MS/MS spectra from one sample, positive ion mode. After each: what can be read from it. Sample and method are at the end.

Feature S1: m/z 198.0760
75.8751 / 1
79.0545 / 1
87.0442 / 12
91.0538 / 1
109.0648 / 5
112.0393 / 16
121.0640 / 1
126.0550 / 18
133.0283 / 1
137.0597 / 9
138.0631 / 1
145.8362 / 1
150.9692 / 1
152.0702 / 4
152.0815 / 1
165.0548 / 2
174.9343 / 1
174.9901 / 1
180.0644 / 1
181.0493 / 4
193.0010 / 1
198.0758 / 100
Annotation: Ion formula C9H12NO4+; adduct and structure open. It comes off at 0.4 min.
Fragment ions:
- m/z 79.0545 C6H7+
- m/z 87.0442 C4H7O2+
- m/z 91.0538 C7H7+
- m/z 109.0648 C7H9O+ loss of C2H3NO3
- m/z 112.0393 C5H6NO2+ loss of C4H6O2
- m/z 121.0640 C8H9O+ loss of CH3NO3
- m/z 126.0550 C6H8NO2+ loss of C3H4O2
- m/z 133.0283 C8H5O2+ loss of CH7NO2
- m/z 137.0597 C8H9O2+ loss of CH3NO2
- m/z 152.0702 C8H10NO2+ loss of CH2O2
- m/z 181.0493 C9H9O4+ loss of NH3
- m/z 198.0758 C9H12NO4+ precursor

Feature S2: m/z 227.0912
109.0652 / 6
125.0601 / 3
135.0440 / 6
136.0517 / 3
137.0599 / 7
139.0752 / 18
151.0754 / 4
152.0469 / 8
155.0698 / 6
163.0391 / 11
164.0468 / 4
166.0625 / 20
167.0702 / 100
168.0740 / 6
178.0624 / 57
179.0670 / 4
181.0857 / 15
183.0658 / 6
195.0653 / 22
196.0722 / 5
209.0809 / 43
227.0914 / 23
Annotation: Likely formula C11H14O5 ([M+H]+, ion C11H15O5+). It comes off at 2.2 min.
Fragment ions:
- m/z 109.0652 C7H9O+
- m/z 135.0440 C8H7O2+ loss of C3H8O3
- m/z 137.0599 C8H9O2+ loss of C3H6O3
- m/z 139.0752 C8H11O2+ loss of C3H4O3
- m/z 151.0754 C9H11O2+ loss of C2H4O3
- m/z 155.0698 C8H11O3+ loss of C3H4O2
- m/z 163.0391 C9H7O3+ loss of C2H8O2
- m/z 166.0625 C9H10O3+•
- m/z 167.0702 C9H11O3+ loss of C2H4O2
- m/z 178.0624 C10H10O3+•
- m/z 181.0857 C10H13O3+ loss of CH2O2
- m/z 183.0658 C9H11O4+ loss of C2H4O
- m/z 195.0653 C10H11O4+ loss of CH4O
- m/z 209.0809 C11H13O4+ loss of H2O
- m/z 227.0914 C11H15O5+ precursor

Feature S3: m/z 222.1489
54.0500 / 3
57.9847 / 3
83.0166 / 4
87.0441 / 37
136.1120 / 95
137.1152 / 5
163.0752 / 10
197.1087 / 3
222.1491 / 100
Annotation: Ion formula C13H20NO2+; adduct and structure open. It comes off at 2.1 min.
Fragment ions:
- m/z 87.0441 C4H7O2+
- m/z 136.1120 C9H14N+ loss of C4H6O2
- m/z 163.0752 C10H11O2+ loss of C3H9N
- m/z 222.1491 C13H20NO2+ precursor

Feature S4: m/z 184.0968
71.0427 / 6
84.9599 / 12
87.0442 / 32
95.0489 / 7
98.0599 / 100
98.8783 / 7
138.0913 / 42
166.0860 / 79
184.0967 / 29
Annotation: Ion formula C9H14NO3+; adduct and structure open. It comes off at 0.6 min.
Structure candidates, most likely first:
- 4-(4-oxopentanoylamino)butanoic acid, CC(=O)CCC(=O)NCCCC(=O)O as [M+H-H2O]+ 0.31
- 4-(pent-4-ynoylamino)butanoic acid, C#CCCC(=O)NCCCC(=O)O as [M+H]+ 0.06
- other 0.63
Fragment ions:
- m/z 87.0442 C4H7O2+ loss of C5H7NO
- m/z 95.0489 C6H7O+ loss of C3H7NO2
- m/z 98.0599 C5H8NO+ loss of C4H6O2
- m/z 138.0913 C8H12NO+ loss of CH2O2
- m/z 166.0860 C9H12NO2+ loss of H2O
- m/z 184.0967 C9H14NO3+ precursor

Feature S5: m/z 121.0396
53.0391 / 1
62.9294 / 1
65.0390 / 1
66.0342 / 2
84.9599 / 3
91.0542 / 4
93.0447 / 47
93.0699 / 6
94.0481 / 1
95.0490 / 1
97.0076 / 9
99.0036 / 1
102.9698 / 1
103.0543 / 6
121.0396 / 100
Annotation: Ion formula C6H5N2O+; adduct and structure open. It comes off at 0.4 min.
Structure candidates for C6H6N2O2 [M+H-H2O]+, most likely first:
- Urocanic acid, O=C(O)C=Cc1cnc[nH]1 0.30
- other 0.70
Fragment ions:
- m/z 66.0342 C4H4N+ loss of C2HNO
- m/z 93.0447 C5H5N2+ loss of CO
- m/z 121.0396 C6H5N2O+ precursor

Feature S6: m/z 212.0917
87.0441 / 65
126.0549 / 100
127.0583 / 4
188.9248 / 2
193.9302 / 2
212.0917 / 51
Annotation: Likely formula C10H13NO4 ([M+H]+, ion C10H14NO4+). It comes off at 0.4 min.
Structure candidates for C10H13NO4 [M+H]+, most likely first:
- 4-(3-hydroxy-2-methyl-4-oxo-1-pyridinyl)butanoic acid, Cc1c(O)c(=O)ccn1CCCC(=O)O 0.12
- 4-[5-hydroxy-2-(hydroxymethyl)pyridin-1-ium-1-yl]butanoate, O=C([O-])CCC[n+]1cc(O)ccc1CO 0.04
- other 0.84
Fragment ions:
- m/z 87.0441 C4H7O2+
- m/z 126.0549 C6H8NO2+ loss of C4H6O2
- m/z 212.0917 C10H14NO4+ precursor

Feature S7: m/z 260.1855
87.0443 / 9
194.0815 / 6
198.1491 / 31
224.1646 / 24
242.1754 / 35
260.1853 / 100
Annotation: Ion formula C13H26NO4+; adduct and structure open. It comes off at 0.8 min.
Fragment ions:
- m/z 87.0443 C4H7O2+
- m/z 198.1491 C11H20NO2+ loss of C2H6O2
- m/z 224.1646 C13H22NO2+ loss of 2 H2O
- m/z 242.1754 C13H24NO3+ loss of H2O
- m/z 260.1853 C13H26NO4+ precursor

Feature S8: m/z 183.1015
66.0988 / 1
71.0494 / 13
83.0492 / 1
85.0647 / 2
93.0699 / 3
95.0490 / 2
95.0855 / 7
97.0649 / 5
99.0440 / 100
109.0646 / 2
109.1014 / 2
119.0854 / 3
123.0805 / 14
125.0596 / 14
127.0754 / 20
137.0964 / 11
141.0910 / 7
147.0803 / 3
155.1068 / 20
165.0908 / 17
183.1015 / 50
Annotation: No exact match. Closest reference: 4-Hydroxy-6-methyl-2-pyrone, Cc1cc(O)cc(=O)o1 ([M+H]+ 127.0390), shifted by +56.0626 (+C4H8). That gives C10H14O3 ([M+H]+). Treat the relationship as a lead only. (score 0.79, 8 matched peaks). It comes off at 1.6 min.
Fragment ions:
- m/z 71.0494 C4H7O+
- m/z 99.0440 C5H7O2+ loss of C5H8O
- m/z 109.1014 C8H13+ loss of C2H2O3
- m/z 123.0805 C8H11O+ loss of C2H4O2
- m/z 125.0596 C7H9O2+ loss of C3H6O
- m/z 137.0964 C9H13O+ loss of CH2O2
- m/z 141.0910 C8H13O2+ loss of C2H2O
- m/z 155.1068 C9H15O2+ loss of CO
- m/z 165.0908 C10H13O2+ loss of H2O
- m/z 183.1015 C10H15O3+ precursor

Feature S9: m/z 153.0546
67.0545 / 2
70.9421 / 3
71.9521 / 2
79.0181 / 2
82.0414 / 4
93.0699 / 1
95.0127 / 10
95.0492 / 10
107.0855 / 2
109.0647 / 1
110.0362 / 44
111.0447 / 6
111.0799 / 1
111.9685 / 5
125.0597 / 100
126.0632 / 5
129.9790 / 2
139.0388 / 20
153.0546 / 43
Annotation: Ion formula C8H9O3+; adduct and structure open. It comes off at 2.0 min.
Fragment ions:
- m/z 95.0127 C5H3O2+ loss of C3H6O
- m/z 95.0492 C6H7O+ loss of C2H2O2
- m/z 110.0362 C6H6O2+•
- m/z 111.0447 C6H7O2+ loss of C2H2O
- m/z 125.0597 C7H9O2+ loss of CO
- m/z 139.0388 C7H7O3+ loss of CH2
- m/z 153.0546 C8H9O3+ precursor

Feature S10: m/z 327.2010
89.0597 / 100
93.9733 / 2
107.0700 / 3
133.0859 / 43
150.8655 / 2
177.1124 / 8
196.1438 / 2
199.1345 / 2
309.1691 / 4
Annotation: [M+H]+ of C14H30O8: heptaethylene glycol, OCCOCCOCCOCCOCCOCCOCCO. It comes off at 2.2 min.
Structure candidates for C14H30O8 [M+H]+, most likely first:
- heptaethylene glycol, OCCOCCOCCOCCOCCOCCOCCO 0.96
- other 0.04
Fragment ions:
- m/z 89.0597 C4H9O2+
- m/z 133.0859 C6H13O3+
- m/z 177.1124 C8H17O4+

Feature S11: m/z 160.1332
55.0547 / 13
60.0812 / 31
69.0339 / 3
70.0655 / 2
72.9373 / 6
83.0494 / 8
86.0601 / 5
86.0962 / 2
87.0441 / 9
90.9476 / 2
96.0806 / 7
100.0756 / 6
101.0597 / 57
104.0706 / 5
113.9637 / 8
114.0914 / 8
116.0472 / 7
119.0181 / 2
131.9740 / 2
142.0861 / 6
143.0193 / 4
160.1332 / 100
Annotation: Ion formula C8H18NO2+; adduct and structure open. It comes off at 0.3 min.
Fragment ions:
- m/z 55.0547 C4H7+
- m/z 60.0812 C3H10N+
- m/z 69.0339 C4H5O+ loss of C4H13NO
- m/z 83.0494 C5H7O+ loss of C3H11NO
- m/z 86.0601 C4H8NO+ loss of C4H10O
- m/z 87.0441 C4H7O2+ loss of C4H11N
- m/z 96.0806 C6H10N+ loss of C2H8O2
- m/z 100.0756 C5H10NO+ loss of C3H8O
- m/z 101.0597 C5H9O2+ loss of C3H9N
- m/z 104.0706 C4H10NO2+ loss of C4H8
- m/z 114.0914 C6H12NO+ loss of C2H6O
- m/z 160.1332 C8H18NO2+ precursor

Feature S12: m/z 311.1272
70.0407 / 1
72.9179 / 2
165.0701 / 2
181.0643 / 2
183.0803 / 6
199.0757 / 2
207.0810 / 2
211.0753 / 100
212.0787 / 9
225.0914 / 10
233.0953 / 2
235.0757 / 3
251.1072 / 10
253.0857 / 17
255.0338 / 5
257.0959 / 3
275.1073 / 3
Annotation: Ion formula C19H19O4+; adduct and structure open. It comes off at 2.3 min.
Fragment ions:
- m/z 183.0803 C13H11O+
- m/z 211.0753 C14H11O2+
- m/z 225.0914 C15H13O2+ loss of C4H6O2
- m/z 251.1072 C17H15O2+ loss of C2H4O2
- m/z 253.0857 C16H13O3+ loss of C3H6O

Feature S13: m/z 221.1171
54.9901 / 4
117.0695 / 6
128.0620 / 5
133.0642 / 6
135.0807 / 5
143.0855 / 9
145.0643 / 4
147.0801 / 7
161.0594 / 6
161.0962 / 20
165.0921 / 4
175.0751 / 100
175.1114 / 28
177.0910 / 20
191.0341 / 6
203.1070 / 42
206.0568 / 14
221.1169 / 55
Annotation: Likely formula C13H16O3 ([M+H]+, ion C13H17O3+). It comes off at 2.2 min.
Structure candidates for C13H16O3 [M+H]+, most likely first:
- 3-(7-methoxy-2-methyl-1-benzofuran-5-yl)propan-1-ol, COc1cc(CCCO)cc2cc(C)oc12 0.14
- other 0.86
Fragment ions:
- m/z 117.0695 C9H9+
- m/z 133.0642 C9H9O+ loss of C4H8O2
- m/z 135.0807 C9H11O+ loss of C4H6O2
- m/z 143.0855 C11H11+ loss of C2H6O3
- m/z 145.0643 C10H9O+ loss of C3H8O2
- m/z 147.0801 C10H11O+ loss of C3H6O2
- m/z 161.0594 C10H9O2+ loss of C3H8O
- m/z 161.0962 C11H13O+ loss of C2H4O2
- m/z 175.0751 C11H11O2+ loss of C2H6O
- m/z 175.1114 C12H15O+ loss of CH2O2
- m/z 177.0910 C11H13O2+ loss of C2H4O
- m/z 203.1070 C13H15O2+ loss of H2O
- m/z 221.1169 C13H17O3+ precursor

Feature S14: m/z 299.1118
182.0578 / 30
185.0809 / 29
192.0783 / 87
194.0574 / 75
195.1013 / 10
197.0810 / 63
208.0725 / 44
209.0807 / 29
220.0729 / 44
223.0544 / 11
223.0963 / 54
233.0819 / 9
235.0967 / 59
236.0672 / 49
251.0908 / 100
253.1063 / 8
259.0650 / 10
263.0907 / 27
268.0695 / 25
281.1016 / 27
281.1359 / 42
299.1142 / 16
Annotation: Ion formula C14H19O7+; adduct and structure open. It comes off at 2.2 min.
Fragment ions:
- m/z 182.0578 C9H10O4+•
- m/z 185.0809 C9H13O4+
- m/z 192.0783 C11H12O3+•
- m/z 194.0574 C10H10O4+•
- m/z 195.1013 C11H15O3+
- m/z 197.0810 C10H13O4+
- m/z 208.0725 C11H12O4+•
- m/z 209.0807 C11H13O4+ loss of C3H6O3
- m/z 220.0729 C12H12O4+•
- m/z 223.0963 C12H15O4+ loss of C2H4O3
- m/z 235.0967 C13H15O4+ loss of CH2O2 + H2O
- m/z 236.0672 C12H12O5+•
- m/z 251.0908 C13H15O5+ loss of CH4O2
- m/z 253.1063 C13H17O5+ loss of CH2O2
- m/z 263.0907 C14H15O5+ loss of 2 H2O
- m/z 281.1016 C14H17O6+ loss of H2O
- m/z 299.1142 C14H19O7+ precursor

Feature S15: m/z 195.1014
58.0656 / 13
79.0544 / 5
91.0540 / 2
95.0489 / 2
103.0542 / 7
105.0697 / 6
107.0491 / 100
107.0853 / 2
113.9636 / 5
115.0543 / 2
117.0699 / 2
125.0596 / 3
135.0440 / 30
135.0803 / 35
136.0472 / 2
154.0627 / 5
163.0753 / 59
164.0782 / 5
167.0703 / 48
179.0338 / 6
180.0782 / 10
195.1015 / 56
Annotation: Ion formula C11H15O3+; adduct and structure open. It comes off at 2.2 min.
Fragment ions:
- m/z 79.0544 C6H7+
- m/z 103.0542 C8H7+ loss of C3H8O3
- m/z 105.0697 C8H9+ loss of C3H6O3
- m/z 107.0491 C7H7O+ loss of C4H8O2
- m/z 135.0440 C8H7O2+ loss of C3H8O
- m/z 135.0803 C9H11O+ loss of C2H4O2
- m/z 163.0753 C10H11O2+ loss of CH4O
- m/z 167.0703 C9H11O3+ loss of C2H4
- m/z 195.1015 C11H15O3+ precursor

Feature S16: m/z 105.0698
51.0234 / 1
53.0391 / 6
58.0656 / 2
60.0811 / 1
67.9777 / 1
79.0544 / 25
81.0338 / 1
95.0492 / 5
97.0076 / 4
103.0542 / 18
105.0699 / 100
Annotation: Ion formula C8H9+; adduct and structure open. It comes off at 2.3 min.
Fragment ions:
- m/z 53.0391 C4H5+ loss of C4H4
- m/z 79.0544 C6H7+ loss of C2H2
- m/z 105.0699 C8H9+ precursor

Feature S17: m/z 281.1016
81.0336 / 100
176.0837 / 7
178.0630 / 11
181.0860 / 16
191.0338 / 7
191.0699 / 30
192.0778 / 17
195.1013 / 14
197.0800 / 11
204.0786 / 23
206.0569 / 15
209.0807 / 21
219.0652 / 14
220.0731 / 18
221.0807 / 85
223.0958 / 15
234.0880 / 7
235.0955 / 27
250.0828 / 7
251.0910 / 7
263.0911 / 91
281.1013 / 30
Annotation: Ion formula C14H17O6+; adduct and structure open. It comes off at 2.2 min.
Fragment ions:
- m/z 81.0336 C5H5O+
- m/z 178.0630 C10H10O3+•
- m/z 181.0860 C10H13O3+
- m/z 191.0338 C10H7O4+ loss of C4H10O2
- m/z 191.0699 C11H11O3+ loss of C3H6O3
- m/z 192.0778 C11H12O3+•
- m/z 195.1013 C11H15O3+ loss of C3H2O3
- m/z 197.0800 C10H13O4+ loss of C4H4O2
- m/z 204.0786 C12H12O3+•
- m/z 206.0569 C11H10O4+•
- m/z 209.0807 C11H13O4+ loss of C3H4O2
- m/z 219.0652 C12H11O4+ loss of C2H6O2
- m/z 220.0731 C12H12O4+•
- m/z 221.0807 C12H13O4+ loss of C2H4O2
- m/z 223.0958 C12H15O4+ loss of C2H2O2
- m/z 235.0955 C13H15O4+ loss of CH2O2
- m/z 251.0910 C13H15O5+ loss of CH2O
- m/z 263.0911 C14H15O5+ loss of H2O
- m/z 281.1013 C14H17O6+ precursor

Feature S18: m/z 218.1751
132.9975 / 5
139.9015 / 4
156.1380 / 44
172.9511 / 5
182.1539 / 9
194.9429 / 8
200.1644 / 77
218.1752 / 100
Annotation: Likely formula C11H23NO3 ([M+H]+, ion C11H24NO3+). It comes off at 0.5 min.
Fragment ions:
- m/z 156.1380 C9H18NO+ loss of C2H6O2
- m/z 182.1539 C11H20NO+ loss of 2 H2O
- m/z 200.1644 C11H22NO2+ loss of H2O
- m/z 218.1752 C11H24NO3+ precursor

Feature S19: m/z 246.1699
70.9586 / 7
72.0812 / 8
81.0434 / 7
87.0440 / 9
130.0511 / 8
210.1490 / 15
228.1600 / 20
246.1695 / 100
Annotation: Ion formula C12H24NO4+; adduct and structure open. It comes off at 0.5 min.
Fragment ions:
- m/z 72.0812 C4H10N+
- m/z 87.0440 C4H7O2+
- m/z 210.1490 C12H20NO2+ loss of 2 H2O
- m/z 228.1600 C12H22NO3+ loss of H2O
- m/z 246.1695 C12H24NO4+ precursor

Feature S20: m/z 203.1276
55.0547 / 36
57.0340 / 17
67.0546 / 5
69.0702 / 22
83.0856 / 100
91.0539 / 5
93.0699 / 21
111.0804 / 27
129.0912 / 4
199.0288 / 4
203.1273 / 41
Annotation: Ion formula C10H19O4+; adduct and structure open. It comes off at 2.1 min.
Structure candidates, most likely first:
- O=C(CCCCCCO)OCC(O)CO as [M+H-H2O]+ (in silico) 0.11
- 2,3-dihydroxypropyl hept-4-enoate, CCC=CCCC(=O)OCC(O)CO as [M+H]+ 0.04
- other 0.85
Fragment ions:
- m/z 55.0547 C4H7+
- m/z 57.0340 C3H5O+
- m/z 67.0546 C5H7+
- m/z 69.0702 C5H9+
- m/z 83.0856 C6H11+
- m/z 91.0539 C7H7+
- m/z 93.0699 C7H9+
- m/z 111.0804 C7H11O+ loss of C3H8O3
- m/z 203.1273 C10H19O4+ precursor

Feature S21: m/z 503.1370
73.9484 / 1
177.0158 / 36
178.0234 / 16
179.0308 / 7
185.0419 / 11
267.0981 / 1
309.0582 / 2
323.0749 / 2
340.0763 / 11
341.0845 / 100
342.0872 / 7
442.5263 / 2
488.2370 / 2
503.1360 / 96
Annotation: Likely formula C19H28O14 ([M+Na]+, ion C19H28NaO14+). It comes off at 0.4 min.
Structure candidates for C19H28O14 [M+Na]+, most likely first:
- COc1cc(O)cc(OC2OC(CO)C(O)C(O)C2O)c1OC1OC(CO)C(O)C(O)C1O (in silico) 0.11
- COc1c(OC2OC(CO)C(O)C(O)C2O)ccc(OC2OC(CO)C(O)C(O)C2O)c1O (in silico) 0.04
- COc1cc(OC2OC(CO)C(O)C(O)C2O)cc(O)c1OC1OC(CO)C(O)C(O)C1O (in silico) 0.04
- other 0.81
Fragment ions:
- m/z 177.0158 C7H6NaO4+
- m/z 178.0234 C7H7NaO4+•
- m/z 179.0308 C7H8NaO4+
- m/z 185.0419 C6H10NaO5+
- m/z 340.0763 C13H17NaO9+•
- m/z 341.0845 C13H18NaO9+
- m/z 503.1360 C19H28NaO14+ precursor

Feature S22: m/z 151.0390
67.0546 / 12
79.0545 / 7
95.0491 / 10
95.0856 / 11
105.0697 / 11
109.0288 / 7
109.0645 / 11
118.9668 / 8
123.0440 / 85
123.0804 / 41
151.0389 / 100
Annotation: Ion formula C8H7O3+; adduct and structure open. It comes off at 1.5 min.
Structure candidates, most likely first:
- 2,6-bis(hydroxymethyl)cyclohexa-2,5-diene-1,4-dione, O=C1C=C(CO)C(=O)C(CO)=C1 as [M+H-H2O]+ 0.07
- 4-methyl-3,6-dioxocyclohexa-1,4-diene-1-carbaldehyde, CC1=CC(=O)C(C=O)=CC1=O as [M+H]+ 0.04
- 3,5-dihydroxy-4,6-dimethylcyclohexa-3,5-diene-1,2-dione, CC1=C(O)C(=O)C(=O)C(C)=C1O as [M+H-H2O]+ 0.03
- other 0.86
Fragment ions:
- m/z 67.0546 C5H7+ loss of C3O3
- m/z 79.0545 C6H7+ loss of C2O3
- m/z 95.0491 C6H7O+ loss of C2O2
- m/z 109.0288 C6H5O2+ loss of C2H2O
- m/z 123.0440 C7H7O2+ loss of CO
- m/z 151.0389 C8H7O3+ precursor

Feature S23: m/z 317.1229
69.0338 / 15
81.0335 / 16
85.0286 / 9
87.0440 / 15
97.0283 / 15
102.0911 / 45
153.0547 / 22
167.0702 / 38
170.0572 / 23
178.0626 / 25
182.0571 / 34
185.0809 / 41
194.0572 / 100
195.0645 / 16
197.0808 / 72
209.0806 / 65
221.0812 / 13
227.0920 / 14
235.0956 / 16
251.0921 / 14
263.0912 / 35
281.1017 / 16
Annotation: Likely formula C14H20O8 ([M+H]+, ion C14H21O8+). It comes off at 2.2 min.
Fragment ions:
- m/z 69.0338 C4H5O+
- m/z 81.0335 C5H5O+
- m/z 85.0286 C4H5O2+
- m/z 87.0440 C4H7O2+
- m/z 97.0283 C5H5O2+
- m/z 153.0547 C8H9O3+
- m/z 167.0702 C9H11O3+
- m/z 170.0572 C8H10O4+•
- m/z 178.0626 C10H10O3+•
- m/z 182.0571 C9H10O4+•
- m/z 185.0809 C9H13O4+
- m/z 194.0572 C10H10O4+•
- m/z 195.0645 C10H11O4+
- m/z 197.0808 C10H13O4+
- m/z 209.0806 C11H13O4+
- m/z 221.0812 C12H13O4+ loss of C2H8O4
- m/z 227.0920 C11H15O5+ loss of C3H6O3
- m/z 235.0956 C13H15O4+ loss of CH6O4
- m/z 251.0921 C13H15O5+ loss of CH6O3
- m/z 263.0912 C14H15O5+ loss of 3 H2O
- m/z 281.1017 C14H17O6+ loss of 2 H2O

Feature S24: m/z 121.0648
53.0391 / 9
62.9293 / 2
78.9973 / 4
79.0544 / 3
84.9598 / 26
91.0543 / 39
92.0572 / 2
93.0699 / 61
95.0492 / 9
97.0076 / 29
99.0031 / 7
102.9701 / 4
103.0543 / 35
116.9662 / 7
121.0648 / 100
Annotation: Ion formula C8H9O+; adduct and structure open. It comes off at 0.6 min.
Fragment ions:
- m/z 53.0391 C4H5+ loss of C4H4O
- m/z 79.0544 C6H7+ loss of C2H2O
- m/z 91.0543 C7H7+ loss of CH2O
- m/z 93.0699 C7H9+ loss of CO
- m/z 95.0492 C6H7O+ loss of C2H2
- m/z 103.0543 C8H7+ loss of H2O
- m/z 121.0648 C8H9O+ precursor

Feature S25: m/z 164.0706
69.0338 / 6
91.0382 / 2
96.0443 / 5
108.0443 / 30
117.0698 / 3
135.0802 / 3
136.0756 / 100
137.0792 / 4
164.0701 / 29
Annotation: Ion formula C9H10NO2+; adduct and structure open. It comes off at 0.8 min.
Structure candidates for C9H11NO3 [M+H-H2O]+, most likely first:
- 4-(2-methylidene-5-oxopyrrol-1-yl)butanoic acid, C=C1C=CC(=O)N1CCCC(=O)O 0.18
- 4-(2-Formyl-1H-pyrrol-1-yl)butanoic acid, O=Cc1cccn1CCCC(=O)O 0.04
- other 0.78
Fragment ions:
- m/z 69.0338 C4H5O+ loss of C5H5NO
- m/z 96.0443 C5H6NO+ loss of C4H4O
- m/z 108.0443 C6H6NO+ loss of C3H4O
- m/z 136.0756 C8H10NO+ loss of CO
- m/z 164.0701 C9H10NO2+ precursor

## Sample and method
Sample origin: Homo sapiens
MS platform: Q Exactive
Study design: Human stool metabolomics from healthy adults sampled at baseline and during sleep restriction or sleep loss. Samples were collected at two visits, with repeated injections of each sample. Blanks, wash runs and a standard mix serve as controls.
Extract: ethanol-water (9:1)
Time: visit 2
Material: stool
Method: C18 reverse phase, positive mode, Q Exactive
Treatment: sleep restriction/sleep loss
Data set: ONR Primary - Stool
